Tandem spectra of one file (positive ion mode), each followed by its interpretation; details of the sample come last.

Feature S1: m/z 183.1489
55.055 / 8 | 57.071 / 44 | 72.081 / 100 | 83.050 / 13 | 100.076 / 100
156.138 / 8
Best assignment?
Ion formula C10H19N2O+; adduct and structure open. Confidence 1.00. Elutes at 2.5 min.
Annotated peaks: 55.055: C4H7+ | 57.071: C4H9+ | 72.081: C4H10N+ | 83.050: C5H7O+ | 100.076: C5H10NO+ (C5H9N lost) | 156.138: C9H18NO+ (HCN lost)

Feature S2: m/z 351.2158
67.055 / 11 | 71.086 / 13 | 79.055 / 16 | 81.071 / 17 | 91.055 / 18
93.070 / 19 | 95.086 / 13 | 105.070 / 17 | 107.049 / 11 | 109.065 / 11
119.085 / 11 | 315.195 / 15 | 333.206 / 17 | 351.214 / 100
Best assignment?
No annotation. Elutes at 2.5 min.

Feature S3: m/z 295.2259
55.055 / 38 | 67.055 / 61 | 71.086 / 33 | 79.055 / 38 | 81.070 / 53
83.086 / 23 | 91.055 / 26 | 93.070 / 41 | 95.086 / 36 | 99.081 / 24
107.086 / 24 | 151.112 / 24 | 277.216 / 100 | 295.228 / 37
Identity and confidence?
Ion formula C18H31O3+; adduct and structure open. Confidence 1.00. Elutes at 2.6 min.
Annotated peaks: 55.055: C4H7+ | 67.055: C5H7+ | 71.086: C5H11+ | 79.055: C6H7+ | 81.070: C6H9+ | 83.086: C6H11+ | 91.055: C7H7+ | 93.070: C7H9+ | 95.086: C7H11+ | 99.081: C6H11O+ | 107.086: C8H11+ | 151.112: C10H15O+ | 277.216: C18H29O2+ (H2O lost) | 295.228: precursor

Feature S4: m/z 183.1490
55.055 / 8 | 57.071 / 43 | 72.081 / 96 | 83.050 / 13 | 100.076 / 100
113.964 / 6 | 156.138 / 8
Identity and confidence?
Ion formula C10H19N2O+; adduct and structure open. Confidence 1.00. Elutes at 2.7 min.
Annotated peaks: 55.055: C4H7+ | 57.071: C4H9+ | 72.081: C4H10N+ | 83.050: C5H7O+ | 100.076: C5H10NO+ (C5H9N lost) | 156.138: C9H18NO+ (HCN lost)

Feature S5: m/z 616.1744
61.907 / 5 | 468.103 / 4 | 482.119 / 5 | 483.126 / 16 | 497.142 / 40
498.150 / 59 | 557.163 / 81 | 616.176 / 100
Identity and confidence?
No confident match or formula. Elutes at 2.7 min.

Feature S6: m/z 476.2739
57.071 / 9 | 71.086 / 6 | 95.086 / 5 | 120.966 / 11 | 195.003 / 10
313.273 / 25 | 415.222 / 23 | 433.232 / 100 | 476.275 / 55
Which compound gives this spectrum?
LPE 16:0, C21H44NO7P, [M+Na]+ (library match). (lysophosphatidylethanolamine). Elutes at 2.9 min.
Annotated peaks: 57.071: C4H9+ | 71.086: C5H11+ | 95.086: C7H11+ | 195.003: C3H9NaO6P+ | 313.273: C19H37O3+ | 415.222: C19H37NaO6P+ (C2H7NO lost) | 433.232: C19H39NaO7P+ (C2H5N lost) | 476.275: precursor

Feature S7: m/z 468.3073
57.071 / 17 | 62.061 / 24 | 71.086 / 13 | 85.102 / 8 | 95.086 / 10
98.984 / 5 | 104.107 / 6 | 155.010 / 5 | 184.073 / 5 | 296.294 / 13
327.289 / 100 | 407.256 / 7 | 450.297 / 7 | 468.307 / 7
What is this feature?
Fragments are those of a lysophosphatidylethanolamine. Mass fits LPE 17:0, C22H46NO7P, as [M+H]+. Elutes at 3.0 min.
Annotated peaks: 57.071: C4H9+ | 62.061: C2H8NO+ | 71.086: C5H11+ | 85.102: C6H13+ | 95.086: C7H11+ | 98.984: H4O4P+ | 155.010: C3H8O5P+ | 296.294: C19H38NO+ | 327.289: C20H39O3+ | 407.256: C20H40O6P+ (C2H7NO lost) | 450.297: C22H45NO6P+ (H2O lost) | 468.307: precursor

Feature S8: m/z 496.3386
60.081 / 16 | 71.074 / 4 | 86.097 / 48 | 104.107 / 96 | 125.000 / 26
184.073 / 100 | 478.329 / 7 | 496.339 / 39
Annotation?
Level 3: LPC 16:0 | C24H50NO7P | [M+H]+. Elutes at 3.0 min.
Annotated peaks: 60.081: C3H10N+ | 86.097: C5H12N+ | 104.107: C5H14NO+ | 125.000: C2H6O4P+ | 184.073: C5H15NO4P+ | 478.329: C24H49NO6P+ (H2O lost) | 496.339: precursor

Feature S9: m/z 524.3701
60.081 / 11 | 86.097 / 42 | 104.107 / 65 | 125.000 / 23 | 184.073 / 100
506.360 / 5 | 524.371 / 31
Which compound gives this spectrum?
LPC 18:0, C26H54NO7P, [M+H]+; lysophosphatidylcholine by its class-specific fragments. Branching and the place of the chain on the backbone are not determined. Elutes at 3.0 min.
Annotated peaks: 60.081: C3H10N+ | 86.097: C5H12N+ | 104.107: C5H14NO+ | 125.000: C2H6O4P+ | 184.073: C5H15NO4P+ | 506.360: C26H53NO6P+ (H2O lost) | 524.371: precursor

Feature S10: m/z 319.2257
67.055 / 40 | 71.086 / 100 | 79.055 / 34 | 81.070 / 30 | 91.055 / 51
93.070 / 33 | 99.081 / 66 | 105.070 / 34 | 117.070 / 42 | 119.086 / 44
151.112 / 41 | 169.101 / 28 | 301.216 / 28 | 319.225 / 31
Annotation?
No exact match. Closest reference: 5-[2-(furan-3-yl)ethyl]-8-hydroxy-5,6,8a-trimethyl-3,4,4a,6,7,8-hexahydronaphthalene-1-carboxylic acid, CC1CC(O)C2(C)C(C(=O)O)=CCCC2C1(C)CCc1ccoc1 ([M+H-H2O]+ 315.1955), shifted by +4.0313 (+H4). Ion formula C20H31O3+. The scaffold is a hypothesis. Elutes at 3.0 min.
Annotated peaks: 67.055: C5H7+ | 71.086: C5H11+ | 79.055: C6H7+ | 81.070: C6H9+ | 91.055: C7H7+ | 93.070: C7H9+ | 99.081: C6H11O+ | 105.070: C8H9+ | 117.070: C9H9+ | 119.086: C9H11+ | 151.112: C10H15O+ | 169.101: C13H13+ | 319.225: precursor

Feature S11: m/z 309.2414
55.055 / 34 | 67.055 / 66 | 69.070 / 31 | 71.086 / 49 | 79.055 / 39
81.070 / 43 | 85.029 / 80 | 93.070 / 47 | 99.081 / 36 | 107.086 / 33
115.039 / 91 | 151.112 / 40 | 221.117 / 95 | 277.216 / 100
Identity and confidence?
Ion formula C19H33O3+; adduct and structure open. Confidence 0.94. Elutes at 3.0 min.
Annotated peaks: 55.055: C4H7+ | 67.055: C5H7+ | 69.070: C5H9+ | 71.086: C5H11+ | 79.055: C6H7+ | 81.070: C6H9+ | 85.029: C4H5O2+ | 93.070: C7H9+ | 99.081: C6H11O+ | 107.086: C8H11+ | 115.039: C5H7O3+ | 151.112: C10H15O+ | 277.216: C18H29O2+ (CH4O lost)

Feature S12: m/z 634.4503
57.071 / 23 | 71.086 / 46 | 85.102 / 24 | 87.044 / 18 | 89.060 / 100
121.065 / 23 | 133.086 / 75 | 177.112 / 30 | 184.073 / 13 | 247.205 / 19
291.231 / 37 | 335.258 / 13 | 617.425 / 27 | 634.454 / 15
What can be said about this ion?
C33H60O10, seen as [M+NH4]+. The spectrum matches Nonoxynol-9, CCCCCCCCCc1ccc(OCCOCCOCCOCCOCCOCCOCCOCCOCCO)cc1 (MSI level 2). Compound class: Benzenoids / Phenol ethers. Elutes at 3.0 min.
Annotated peaks: 57.071: C4H9+ from *CCCC | 71.086: C5H11+ from *CCCCC | 85.102: C6H13+ from *CCCCCC | 87.044: C4H7O2+ | 89.060: C4H9O2+ from *CCOCCO | 121.065: C8H9O+ | 133.086: C6H13O3+ from *CCOCCOCCO | 177.112: C8H17O4+ from *CCOCCOCCOCCO | 247.205: C17H27O+ from *CCOc1ccc(CCCCCCCCC)cc1 | 291.231: C19H31O2+ from *CCOCCOc1ccc(CCCCCCCCC)cc1 | 335.258: C21H35O3+ from *CCOCCOCCOc1ccc(CCCCCCCCC)cc1 | 617.425: C33H61O10+ (NH3 lost) | 634.454: precursor

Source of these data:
Source: Golden Syrian hamster
Acquired on: Q Exactive Plus
Health: infected with Leishmania donovani
Material: liver
Method: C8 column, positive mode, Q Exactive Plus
Treatment: no antibiotics
Title: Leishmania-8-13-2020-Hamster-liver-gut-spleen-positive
